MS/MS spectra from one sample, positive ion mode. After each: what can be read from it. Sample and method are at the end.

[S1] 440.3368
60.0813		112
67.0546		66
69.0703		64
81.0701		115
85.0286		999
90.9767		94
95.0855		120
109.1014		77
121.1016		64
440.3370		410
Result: Lipid: CAR 18:2;O (C25H45NO5, [M+H]+). Retention time: 4.7 min.
Assigned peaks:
  440.3370 precursor
  121.1016 C9H13+
  109.1014 C8H13+
  95.0855 C7H11+
  85.0286 C4H5O2+
  81.0701 C6H9+
  69.0703 C5H9+
  67.0546 C5H7+
  60.0813 C3H10N+

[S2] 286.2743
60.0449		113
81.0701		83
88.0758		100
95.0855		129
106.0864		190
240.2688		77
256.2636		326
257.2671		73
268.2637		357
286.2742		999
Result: C17H36NO2+; most likely C17H35NO2 as [M+H]+. No structure assigned. Retention time: 4.8 min.
Assigned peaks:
  286.2742 precursor
  268.2637 C17H34NO+ (loss of H2O)
  256.2636 C16H34NO+ (loss of CH2O)
  240.2688 C16H34N+ (loss of CH2O2)
  106.0864 C4H12NO2+
  95.0855 C7H11+
  88.0758 C4H10NO+
  81.0701 C6H9+
  60.0449 C2H6NO+

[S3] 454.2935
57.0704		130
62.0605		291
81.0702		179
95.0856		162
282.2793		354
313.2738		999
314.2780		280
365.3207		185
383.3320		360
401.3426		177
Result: lysophosphatidylethanolamine; LPE 16:0; C21H44NO7P; [M+H]+. The spectrum gives chain length, not branching or attachment site. Retention time: 5.2 min.
Assigned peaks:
  313.2738 C19H37O3+
  282.2793 C18H36NO+
  95.0856 C7H11+
  81.0702 C6H9+
  62.0605 C2H8NO+
  57.0704 C4H9+

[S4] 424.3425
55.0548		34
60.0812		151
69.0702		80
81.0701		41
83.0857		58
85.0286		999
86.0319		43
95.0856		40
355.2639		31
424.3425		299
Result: Composition C25H46NO4+; not identified further. Class: Fatty Acyls. Retention time: 5.2 min.
Assigned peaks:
  424.3425 precursor
  85.0286 C4H5O2+
  83.0857 C6H11+
  81.0701 C6H9+
  69.0702 C5H9+
  60.0812 C3H10N+

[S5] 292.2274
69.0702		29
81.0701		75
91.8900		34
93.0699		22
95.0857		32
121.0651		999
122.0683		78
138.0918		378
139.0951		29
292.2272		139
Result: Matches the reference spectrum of N-[2-(4-hydroxyphenyl)ethyl]decanamide. Formula C18H29NO2, ion [M+H]+, structure CCCCCCCCCC(=O)NCCc1ccc(O)cc1. Compound class: Benzenoids > Phenols. Retention time: 5.0 min.
Assigned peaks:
  292.2272 precursor
  138.0918 C8H12NO+ (piece *NCCc1ccc(O)cc1)
  121.0651 C8H9O+ (piece *CCc1ccc(O)cc1)
  95.0857 C7H11+
  93.0699 C7H9+
  81.0701 C6H9+

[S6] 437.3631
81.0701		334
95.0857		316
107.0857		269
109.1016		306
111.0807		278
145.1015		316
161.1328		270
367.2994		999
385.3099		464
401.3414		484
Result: Composition C27H49O4+; not identified further. Retention time: 4.9 min.
Assigned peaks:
  401.3414 C27H45O2+ (loss of 2 H2O)
  385.3099 C26H41O2+ (loss of CH8O2)
  367.2994 C26H39O+ (loss of CH10O3)
  161.1328 C12H17+
  145.1015 C11H13+
  111.0807 C7H11O+
  109.1016 C8H13+
  107.0857 C8H11+
  95.0857 C7H11+
  81.0701 C6H9+

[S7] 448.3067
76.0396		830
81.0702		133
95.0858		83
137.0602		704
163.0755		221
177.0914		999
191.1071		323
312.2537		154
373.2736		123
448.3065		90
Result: C26H42NO5+; most likely C26H41NO5 as [M+H]+. No structure assigned. Retention time: 5.4 min.
Assigned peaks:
  448.3065 precursor
  373.2736 C24H37O3+ (loss of C2H5NO2)
  312.2537 C18H34NO3+
  191.1071 C12H15O2+
  177.0914 C11H13O2+
  163.0755 C10H11O2+
  137.0602 C8H9O2+
  95.0858 C7H11+
  81.0702 C6H9+
  76.0396 C2H6NO2+
Chance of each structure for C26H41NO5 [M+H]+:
  Cc1cc(O)cc2c1OC(C)(CCCC(C)CCCC(C)CCC(=O)NCC(=O)O)CC2 (in silico): 0.12
  none of these: 0.88

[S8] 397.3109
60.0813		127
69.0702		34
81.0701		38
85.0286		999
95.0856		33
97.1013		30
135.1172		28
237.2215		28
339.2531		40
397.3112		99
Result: Composition C27H41O2+; not identified further. Retention time: 5.0 min.
Assigned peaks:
  397.3112 precursor
  85.0286 C4H5O2+

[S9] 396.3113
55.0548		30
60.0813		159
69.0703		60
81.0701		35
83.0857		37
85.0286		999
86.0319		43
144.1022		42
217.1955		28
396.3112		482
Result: Lipid: CAR 16:2 (C23H41NO4, [M+H]+). Double-bond position and branching are not determined. Retention time: 4.8 min.
Assigned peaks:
  396.3112 precursor
  144.1022 C7H14NO2+
  85.0286 C4H5O2+
  69.0703 C5H9+
  60.0813 C3H10N+

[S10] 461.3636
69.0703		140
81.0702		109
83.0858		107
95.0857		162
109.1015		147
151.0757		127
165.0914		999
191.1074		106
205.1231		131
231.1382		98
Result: Composition C29H49O4+; not identified further. Class: Prenol lipids. Retention time: 5.5 min.
Assigned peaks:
  231.1382 C15H19O2+
  205.1231 C13H17O2+
  191.1074 C12H15O2+
  165.0914 C10H13O2+
  151.0757 C9H11O2+
  109.1015 C8H13+
  95.0857 C7H11+
  83.0858 C6H11+
  81.0702 C6H9+
  69.0703 C5H9+

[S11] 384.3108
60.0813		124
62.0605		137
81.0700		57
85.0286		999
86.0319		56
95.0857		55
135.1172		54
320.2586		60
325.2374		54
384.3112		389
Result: acylcarnitine; CAR 15:1; C22H41NO4; [M+H]+. Retention time: 4.8 min.
Assigned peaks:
  384.3112 precursor
  325.2374 C19H33O4+ (loss of C3H9N)
  320.2586 C20H34NO2+ (loss of C2H8O2)
  135.1172 C10H15+
  95.0857 C7H11+
  85.0286 C4H5O2+
  81.0700 C6H9+
  62.0605 C2H8NO+
  60.0813 C3H10N+

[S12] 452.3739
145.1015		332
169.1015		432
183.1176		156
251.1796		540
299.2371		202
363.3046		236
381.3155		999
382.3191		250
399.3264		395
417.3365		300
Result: C27H50NO4+; most likely C27H46O4 as [M+NH4]+. No structure assigned. Class: Steroids and steroid derivatives. Retention time: 4.8 min.
Assigned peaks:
  417.3365 C27H45O3+ (loss of H2O + NH3)
  399.3264 C27H43O2+ (loss of 2 H2O + NH3)
  381.3155 C27H41O+ (loss of H9NO3)
  363.3046 C27H39+ (loss of H11NO4)
  183.1176 C14H15+
  169.1015 C13H13+
  145.1015 C11H13+
Chance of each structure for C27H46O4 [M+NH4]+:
  CC(CO)CCCC(C)C1CCC2C3C(O)C=C4CC(O)CCC4(C)C3CC(O)C12C: 0.08
  5-Cholestene-3beta,7alpha,12alpha,25-tetrol, CC(CCCC(C)(C)O)C1CCC2C3C(O)C=C4CC(O)CCC4(C)C3CC(O)C12C: 0.05
  none of these: 0.87

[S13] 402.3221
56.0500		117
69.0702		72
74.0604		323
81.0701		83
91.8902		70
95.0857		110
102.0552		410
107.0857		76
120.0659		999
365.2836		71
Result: C22H44NO5+; most likely C22H43NO5 as [M+H]+. No structure assigned. Retention time: 5.2 min.
Assigned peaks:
  120.0659 C4H10NO3+
  107.0857 C8H11+
  102.0552 C4H8NO2+
  95.0857 C7H11+
  81.0701 C6H9+
  74.0604 C3H8NO+
  69.0702 C5H9+
  56.0500 C3H6N+
Chance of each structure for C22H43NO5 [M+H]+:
  CCCCCCC(O)CCCCCCCCCCC(=O)NC(C(=O)O)C(C)O (in silico): 0.17
  CCCCCCC(O)CCCCCCCCCCC(=O)NC(CCO)C(=O)O (in silico): 0.03
  none of these: 0.80

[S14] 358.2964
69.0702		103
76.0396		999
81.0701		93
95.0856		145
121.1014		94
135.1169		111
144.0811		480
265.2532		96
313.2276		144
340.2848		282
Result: Composition C20H40NO4+; not identified further. Retention time: 5.3 min.
Assigned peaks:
  340.2848 C20H38NO3+ (loss of H2O)
  265.2532 C18H33O+ (loss of C2H7NO3)
  144.0811 C10H10N+
  135.1169 C10H15+
  121.1014 C9H13+
  95.0856 C7H11+
  81.0701 C6H9+
  76.0396 C2H6NO2+
  69.0702 C5H9+

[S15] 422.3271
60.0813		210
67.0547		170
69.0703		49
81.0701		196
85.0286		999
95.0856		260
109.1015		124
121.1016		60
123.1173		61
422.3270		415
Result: Composition C25H44NO4+; not identified further. Class: Fatty Acyls. Retention time: 4.9 min.
Assigned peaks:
  422.3270 precursor
  123.1173 C9H15+
  121.1016 C9H13+
  109.1015 C8H13+
  95.0856 C7H11+
  85.0286 C4H5O2+
  81.0701 C6H9+
  69.0703 C5H9+
  67.0547 C5H7+
  60.0813 C3H10N+

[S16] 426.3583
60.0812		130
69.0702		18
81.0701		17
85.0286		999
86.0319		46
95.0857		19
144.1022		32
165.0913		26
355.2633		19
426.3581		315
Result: Composition C25H48NO4+; not identified further. Class: Fatty Acyls. Retention time: 5.4 min.
Assigned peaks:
  426.3581 precursor
  85.0286 C4H5O2+
  60.0812 C3H10N+

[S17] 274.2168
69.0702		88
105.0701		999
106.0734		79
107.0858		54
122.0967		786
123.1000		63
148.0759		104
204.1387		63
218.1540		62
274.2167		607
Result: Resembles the [M+H-H2O]+ spectrum of 3-hydroxylauroyl phenethylamine (CCCCCCCCCC(O)CC(=O)NCCc1ccccc1, m/z 302.2478); the precursor differs by -C2H4. That gives C18H28NO+. Retention time: 5.4 min.
Assigned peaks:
  274.2167 precursor
  218.1540 C14H20NO+ (loss of C4H8)
  204.1387 C13H18NO+ (loss of C5H10)
  148.0759 C9H10NO+
  122.0967 C8H12N+
  107.0858 C8H11+
  105.0701 C8H9+
  69.0702 C5H9+

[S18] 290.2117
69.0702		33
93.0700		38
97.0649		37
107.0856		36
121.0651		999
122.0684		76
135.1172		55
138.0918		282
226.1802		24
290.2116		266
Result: Composition C18H28NO2+; not identified further. Retention time: 4.7 min.
Assigned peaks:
  290.2116 precursor
  138.0918 C8H12NO+
  135.1172 C10H15+
  121.0651 C8H9O+

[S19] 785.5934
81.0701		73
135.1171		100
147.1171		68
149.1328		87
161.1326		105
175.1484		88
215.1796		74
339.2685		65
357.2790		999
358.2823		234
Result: Composition C48H81O8+; not identified further. Retention time: 4.9 min.
Assigned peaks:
  357.2790 C24H37O2+
  339.2685 C24H35O+
  215.1796 C16H23+
  175.1484 C13H19+
  161.1326 C12H17+
  149.1328 C11H17+
  147.1171 C11H15+
  135.1171 C10H15+
  81.0701 C6H9+
Chance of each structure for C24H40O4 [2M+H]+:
  Deoxycholic acid, CC(CCC(=O)O)C1CCC2C3CCC4CC(O)CCC4(C)C3CC(O)C12C: 0.30
  ChenoDeoxyCholic acid, CC(CCC(=O)O)C1CCC2C3C(O)CC4CC(O)CCC4(C)C3CCC12C: 0.13
  Hyodeoxycholic acid, CC(CCC(=O)O)C1CCC2C3CC(O)C4CC(O)CCC4(C)C3CCC12C: 0.05
  CC(CCC(=O)O)C1CCC2C3CCC4CC(O)CCC4(C)C3C(O)CC12C: 0.04
  1beta,3alpha-Dihydroxy-5beta-cholan-24-oic Acid, CC(CCC(=O)O)C1CCC2C3CCC4CC(O)CC(O)C4(C)C3CCC12C: 0.03
  none of these: 0.45

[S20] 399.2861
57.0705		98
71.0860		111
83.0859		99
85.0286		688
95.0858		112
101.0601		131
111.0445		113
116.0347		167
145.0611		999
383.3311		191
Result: Composition C21H39N2O5+; not identified further. This ion alone may not settle the call. Retention time: 5.1 min.
Assigned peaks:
  145.0611 C5H9N2O3+
  116.0347 C4H6NO3+
  111.0445 C6H7O2+
  101.0601 C5H9O2+
  95.0858 C7H11+
  85.0286 C4H5O2+
  83.0859 C6H11+
  71.0860 C5H11+
  57.0705 C4H9+

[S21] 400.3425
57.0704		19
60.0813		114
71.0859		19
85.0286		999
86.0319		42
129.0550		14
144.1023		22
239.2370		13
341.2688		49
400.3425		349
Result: Composition C23H46NO4+; not identified further. Class: Fatty Acyls. Retention time: 5.3 min.
Assigned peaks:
  400.3425 precursor
  341.2688 C20H37O4+ (loss of C3H9N)
  85.0286 C4H5O2+
  60.0813 C3H10N+

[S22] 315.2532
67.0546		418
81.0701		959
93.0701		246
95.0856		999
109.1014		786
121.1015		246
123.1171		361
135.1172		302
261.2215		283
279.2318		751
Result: C18H35O4+; most likely C18H34O4 as [M+H]+. No structure assigned. Retention time: 4.6 min.
Assigned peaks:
  279.2318 C18H31O2+ (loss of 2 H2O)
  261.2215 C18H29O+ (loss of 3 H2O)
  135.1172 C10H15+
  123.1171 C9H15+
  121.1015 C9H13+
  109.1014 C8H13+
  95.0856 C7H11+
  93.0701 C7H9+
  81.0701 C6H9+
  67.0546 C5H7+
Chance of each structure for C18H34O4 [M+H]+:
  18-hydroxy-(9,10)-epoxy-octadecanoate, O=C(O)CCCCCCCC1OC1CCCCCCCCO: 0.10
  none of these: 0.90

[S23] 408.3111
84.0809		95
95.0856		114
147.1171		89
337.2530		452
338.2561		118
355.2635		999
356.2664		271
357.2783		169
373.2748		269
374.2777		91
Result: Composition C24H42NO4+; not identified further. Class: Steroids and steroid derivatives. Retention time: 5.0 min.
Assigned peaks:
  373.2748 C24H37O3+ (loss of H2O + NH3)
  355.2635 C24H35O2+ (loss of 2 H2O + NH3)
  337.2530 C24H33O+ (loss of H9NO3)
  147.1171 C11H15+
  95.0856 C7H11+

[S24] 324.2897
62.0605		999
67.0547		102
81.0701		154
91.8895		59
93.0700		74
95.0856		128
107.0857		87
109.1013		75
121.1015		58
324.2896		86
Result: Fragments are those of a N-acylethanolamine. Mass fits NAE 18:2, C20H37NO2, as [M+H]+. The chain is known only by its carbons and double bonds. Retention time: 5.0 min.
Assigned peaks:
  324.2896 precursor
  121.1015 C9H13+
  109.1013 C8H13+
  107.0857 C8H11+
  95.0856 C7H11+
  93.0700 C7H9+
  81.0701 C6H9+
  67.0547 C5H7+
  62.0605 C2H8NO+

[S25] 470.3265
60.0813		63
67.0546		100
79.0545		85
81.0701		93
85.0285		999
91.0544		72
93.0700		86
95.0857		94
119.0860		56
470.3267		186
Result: Composition C29H44NO4+; not identified further. Class: Fatty Acyls. Retention time: 5.1 min.
Assigned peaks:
  470.3267 precursor
  119.0860 C9H11+
  95.0857 C7H11+
  93.0700 C7H9+
  91.0544 C7H7+
  85.0285 C4H5O2+
  81.0701 C6H9+
  79.0545 C6H7+
  67.0546 C5H7+
  60.0813 C3H10N+

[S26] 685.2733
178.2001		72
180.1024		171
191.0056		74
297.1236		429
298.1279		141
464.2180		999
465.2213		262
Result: Formula only (level 4): C36H39F3N2O8, [M+H]+. Retention time: 5.4 min.
Assigned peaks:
  297.1236 C17H17N2O3+
  180.1024 C10H14NO2+

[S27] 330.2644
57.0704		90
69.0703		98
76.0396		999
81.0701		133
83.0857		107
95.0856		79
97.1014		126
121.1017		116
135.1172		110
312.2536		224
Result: [M+H]+, C18H35NO4, OC(=O)CNC(=O)CC(O)CCCCCCCCCCCCC, 3-hydroxyhexadecanoyl glycine [level 2] Chain, branch and double-bond positions are not determined. Retention time: 5.5 min.
Assigned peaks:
  312.2536 C18H34NO3+ (loss of H2O)
  135.1172 C10H15+
  121.1017 C9H13+
  97.1014 C7H13+
  95.0856 C7H11+
  83.0857 C6H11+
  81.0701 C6H9+
  76.0396 C2H6NO2+
  69.0703 C5H9+
  57.0704 C4H9+

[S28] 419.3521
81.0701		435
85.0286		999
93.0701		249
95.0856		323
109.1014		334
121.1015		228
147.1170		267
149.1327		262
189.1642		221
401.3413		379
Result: Composition C27H47O3+; not identified further. Class: Steroids and steroid derivatives. Retention time: 4.9 min.
Assigned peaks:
  401.3413 C27H45O2+ (loss of H2O)
  189.1642 C14H21+
  149.1327 C11H17+
  147.1170 C11H15+
  121.1015 C9H13+
  109.1014 C8H13+
  95.0856 C7H11+
  93.0701 C7H9+
  85.0286 C4H5O2+
  81.0701 C6H9+

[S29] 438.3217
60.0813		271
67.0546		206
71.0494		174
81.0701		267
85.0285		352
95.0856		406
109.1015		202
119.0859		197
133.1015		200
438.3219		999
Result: Lipid: CAR 18:3;O (C25H43NO5, [M+H]+). Retention time: 4.7 min.
Assigned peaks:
  438.3219 precursor
  133.1015 C10H13+
  119.0859 C9H11+
  109.1015 C8H13+
  95.0856 C7H11+
  85.0285 C4H5O2+
  81.0701 C6H9+
  71.0494 C4H7O+
  67.0546 C5H7+
  60.0813 C3H10N+

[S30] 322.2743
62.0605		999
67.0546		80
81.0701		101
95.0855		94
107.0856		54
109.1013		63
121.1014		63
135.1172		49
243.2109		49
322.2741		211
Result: Composition C20H36NO2+; not identified further. Class: Organonitrogen compounds. Retention time: 5.0 min.
Assigned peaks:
  322.2741 precursor
  243.2109 C18H27+ (loss of C2H9NO2)
  135.1172 C10H15+
  121.1014 C9H13+
  109.1013 C8H13+
  107.0856 C8H11+
  95.0855 C7H11+
  81.0701 C6H9+
  67.0546 C5H7+
  62.0605 C2H8NO+

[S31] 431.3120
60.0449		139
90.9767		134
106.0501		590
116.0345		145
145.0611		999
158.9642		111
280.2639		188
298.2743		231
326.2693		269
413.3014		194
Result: C22H43N2O6+; most likely C22H42N2O6 as [M+H]+. No structure assigned. Retention time: 5.3 min.
Assigned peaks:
  413.3014 C22H41N2O5+ (loss of H2O)
  326.2693 C19H36NO3+
  298.2743 C18H36NO2+
  280.2639 C18H34NO+
  145.0611 C5H9N2O3+
  116.0345 C4H6NO3+
  106.0501 C3H8NO3+
  60.0449 C2H6NO+
Chance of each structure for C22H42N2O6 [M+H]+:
  N-3-hydroxy-13-methyl-hexadecanoyl glycyl-serine, CC(C)CCCCCCCCCCCC(O)CC(=O)NCC(=O)NC(CO)C(=O)O: 0.30
  CCCCCCCCCCCCCCC(O)CC(=O)NCC(=O)NC(CO)C(=O)O (in silico): 0.03
  CCCC(C)CCCCCCCCCC(O)CC(=O)NCC(=O)NC(CO)C(=O)O: 0.03
  none of these: 0.64

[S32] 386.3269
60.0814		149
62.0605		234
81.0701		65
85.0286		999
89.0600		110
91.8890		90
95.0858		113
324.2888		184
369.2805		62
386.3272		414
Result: Composition C22H44NO4+; not identified further. Class: Fatty Acyls. Retention time: 4.9 min.
Assigned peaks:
  386.3272 precursor
  95.0858 C7H11+
  85.0286 C4H5O2+
  81.0701 C6H9+
  62.0605 C2H8NO+
  60.0814 C3H10N+

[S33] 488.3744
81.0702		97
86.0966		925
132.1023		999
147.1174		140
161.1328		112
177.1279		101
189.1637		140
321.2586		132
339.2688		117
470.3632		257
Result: Composition C30H50NO4+; not identified further. Retention time: 5.0 min.
Assigned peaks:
  470.3632 C30H48NO3+ (loss of H2O)
  339.2688 C24H35O+
  189.1637 C14H21+
  177.1279 C12H17O+
  161.1328 C12H17+
  147.1174 C11H15+
  132.1023 C6H14NO2+
  86.0966 C5H12N+
  81.0702 C6H9+

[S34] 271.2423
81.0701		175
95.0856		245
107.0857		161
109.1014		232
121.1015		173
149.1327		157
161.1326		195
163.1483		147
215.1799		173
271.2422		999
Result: Composition C20H31+; not identified further. Retention time: 5.5 min.
Assigned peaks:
  271.2422 precursor
  215.1799 C16H23+ (loss of C4H8)
  163.1483 C12H19+
  161.1326 C12H17+
  149.1327 C11H17+
  121.1015 C9H13+
  109.1014 C8H13+
  107.0857 C8H11+
  95.0856 C7H11+
  81.0701 C6H9+

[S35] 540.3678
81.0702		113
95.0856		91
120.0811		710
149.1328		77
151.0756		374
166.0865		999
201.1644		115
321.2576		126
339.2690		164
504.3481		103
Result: Formula C33H49NO5, ion [M+H]+. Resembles Phenylalanine conjugated chenodeoxycholic acid (CC(CCC(=O)NC(Cc1ccccc1)C(=O)O)C1CCC2C3C(O)CC4CC(O)CCC4(C)C3CCC12C) but not peak for peak; possibly an isomer. Could also be Phe-HDCA (CC(CCC(=O)NC(Cc1ccccc1)C(=O)O)C1CCC2C3CC(O)C4CC(O)CCC4(C)C3CCC12C). Compound class: Lipids and lipid-like molecules / Steroids and steroid derivatives. Retention time: 5.0 min.
Assigned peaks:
  504.3481 C33H46NO3+ (loss of 2 H2O)
  339.2690 C24H35O+
  321.2576 C24H33+
  201.1644 C15H21+
  166.0865 C9H12NO2+
  149.1328 C11H17+
  120.0811 C8H10N+
  95.0856 C7H11+
  81.0702 C6H9+

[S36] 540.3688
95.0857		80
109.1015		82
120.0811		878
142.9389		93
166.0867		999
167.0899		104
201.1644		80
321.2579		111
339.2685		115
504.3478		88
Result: Formula C33H49NO5, ion [M+H]+. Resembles Phenylalanine conjugated chenodeoxycholic acid (CC(CCC(=O)NC(Cc1ccccc1)C(=O)O)C1CCC2C3C(O)CC4CC(O)CCC4(C)C3CCC12C) but not peak for peak; possibly an isomer. Alternative with the same formula: Phe-HDCA (CC(CCC(=O)NC(Cc1ccccc1)C(=O)O)C1CCC2C3CC(O)C4CC(O)CCC4(C)C3CCC12C). Retention time: 4.6 min.
Assigned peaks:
  504.3478 C33H46NO3+ (loss of 2 H2O)
  339.2685 C24H35O+
  321.2579 C24H33+
  201.1644 C15H21+
  166.0867 C9H12NO2+
  120.0811 C8H10N+
  109.1015 C8H13+
  95.0857 C7H11+

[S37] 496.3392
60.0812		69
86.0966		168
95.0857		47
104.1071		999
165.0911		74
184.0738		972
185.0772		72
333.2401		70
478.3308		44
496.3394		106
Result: Level 3: LPC 16:0 | C24H50NO7P | [M+H]+. Retention time: 5.3 min.
Assigned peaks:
  496.3394 precursor
  478.3308 C24H49NO6P+ (loss of H2O)
  184.0738 C5H15NO4P+
  165.0911 C10H13O2+
  104.1071 C5H14NO+
  95.0857 C7H11+
  86.0966 C5H12N+
  60.0812 C3H10N+

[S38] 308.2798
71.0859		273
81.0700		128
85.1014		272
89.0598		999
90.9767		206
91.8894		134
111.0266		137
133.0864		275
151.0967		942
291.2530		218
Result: C16H38NO4+; most likely C16H34O4 as [M+NH4]+. No structure assigned. Class: Organooxygen compounds. Retention time: 5.4 min.
Assigned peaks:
  291.2530 C16H35O4+ (loss of NH3)
  151.0967 C6H15O4+
  85.1014 C6H13+
  81.0700 C6H9+
  71.0859 C5H11+
Chance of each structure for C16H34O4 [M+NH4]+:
  2-[2-(2-decoxyethoxy)ethoxy]ethanol, CCCCCCCCCCOCCOCCOCCO: 0.49
  2-[2-[2-(8-methylnonoxy)ethoxy]ethoxy]ethanol, CC(C)CCCCCCCOCCOCCOCCO: 0.14
  2-[2-[2-(3-methylnonoxy)ethoxy]ethoxy]ethanol, CCCCCCC(C)CCOCCOCCOCCO: 0.06
  2-[2-[2-(7-methylnonoxy)ethoxy]ethoxy]ethanol, CCC(C)CCCCCCOCCOCCOCCO: 0.04
  none of these: 0.27

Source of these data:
Organism or sample type: Homo sapiens
Mass spectrometer: Q Exactive
Preparation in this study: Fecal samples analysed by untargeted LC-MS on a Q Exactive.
Material: feces
Clinical group: inflammatory bowel disease
Data set: IBD Stool Samples Metabolomics
